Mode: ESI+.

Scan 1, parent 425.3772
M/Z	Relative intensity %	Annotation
425.378	100	C30H49O+ precursor
189.162	49	C14H21+
423.360	37
109.101	34	C8H13+
407.366	31	C30H47+ (H2O lost)
405.353	20
149.132	20	C11H17+
207.174	20	C14H23O+
187.150	18	C14H19+
409.349	17	C29H45O+ (CH4 lost)
Identity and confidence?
Ion formula C30H49O+; adduct and structure open. Estimated probability 0.98. RT 12.9 min.

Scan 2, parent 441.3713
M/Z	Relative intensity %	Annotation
441.372	100	C30H49O2+ precursor
423.359	42	C30H47O+ (H2O lost)
223.167	23	C14H23O2+
161.131	20	C12H17+
413.376	19	C29H49O+ (CO lost)
175.150	18	C13H19+
179.143	18	C12H19O+
191.178	18	C14H23+
205.195	17	C15H25+
424.364	14
Best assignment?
Ion formula C30H49O2+; adduct and structure open. Estimated probability 1.00. RT 13.0 min.

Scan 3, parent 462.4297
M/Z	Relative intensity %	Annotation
409.382	100	C30H49+ (2 H2O + NH3 lost)
427.391	46	C30H51O+ (H2O + NH3 lost)
191.178	44	C14H23+
410.382	32	C29H48N+ (CH8O2 lost)
135.117	29	C10H15+
137.133	28	C10H17+
149.132	25	C11H17+
109.101	23	C8H13+
163.147	20	C12H19+
177.163	19	C13H21+
Annotation?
Ion formula C30H56NO2+; adduct and structure open. Estimated probability 0.95. RT 13.5 min.

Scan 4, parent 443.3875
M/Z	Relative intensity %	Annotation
425.376	100	C30H49O+ (H2O lost)
443.387	77	C30H51O2+ precursor
109.100	49	C8H13+
441.373	35
163.148	32	C12H19+
301.254	29	C21H33O+
123.116	28	C9H15+
191.181	28	C14H23+
137.131	27	C10H17+
426.378	27
Which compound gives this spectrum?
Ion formula C30H51O2+; adduct and structure open. Estimated probability 1.00. RT 13.7 min.

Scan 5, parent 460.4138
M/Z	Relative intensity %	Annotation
165.091	100	C10H13O2+
423.327	95
425.377	71	C30H49O+ (H2O + NH3 lost)
424.329	47
231.136	28	C15H19O2+
123.117	27	C9H15+
191.180	27	C14H23+
137.132	27	C10H17+
109.103	26	C8H13+
95.087	26	C7H11+
What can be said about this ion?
Ion C30H54NO2+, likely [M+NH4]+ of C30H50O2; structure open. Estimated probability 0.96. RT 13.8 min.

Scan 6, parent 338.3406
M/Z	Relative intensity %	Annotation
338.340	100	C22H44NO+ precursor
321.314	31	C22H41O+ (NH3 lost)
303.302	17	C22H39+ (H2O + NH3 lost)
83.088	16
97.102	14	C7H13+
114.092	10	C6H12NO+
149.130	7
135.118	7	C10H15+
163.148	7	C12H19+
170.156	6
Which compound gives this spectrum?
Ion C22H44NO+, likely [M+H]+ of C22H43NO; structure open. Likely class: Fatty Acyls. Estimated probability 0.97. RT 14.0 min.

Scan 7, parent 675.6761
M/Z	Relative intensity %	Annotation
338.340	100	C22H44NO+
339.341	30
321.315	14	C22H41O+
303.302	5
337.271	4
Annotation?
Ion formula C44H87N2O2+; adduct and structure open. Estimated probability 0.99. RT 14.0 min.

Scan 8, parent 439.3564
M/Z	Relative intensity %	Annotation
439.356	100	C30H47O2+ precursor
421.346	69	C30H45O+ (H2O lost)
423.353	42
135.117	38	C10H15+
175.147	37	C13H19+
109.102	35	C8H13+
149.130	33
159.120	33
422.351	28
123.117	28	C9H15+
Best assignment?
Ion formula C30H47O2+; adduct and structure open. Estimated probability 0.99. RT 14.1 min.

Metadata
Mass spectrometer: Maxis II q-TOF
Preparation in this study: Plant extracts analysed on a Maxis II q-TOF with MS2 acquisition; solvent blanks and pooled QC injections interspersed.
Run type: pooled QC
Dataset: Various plant parts
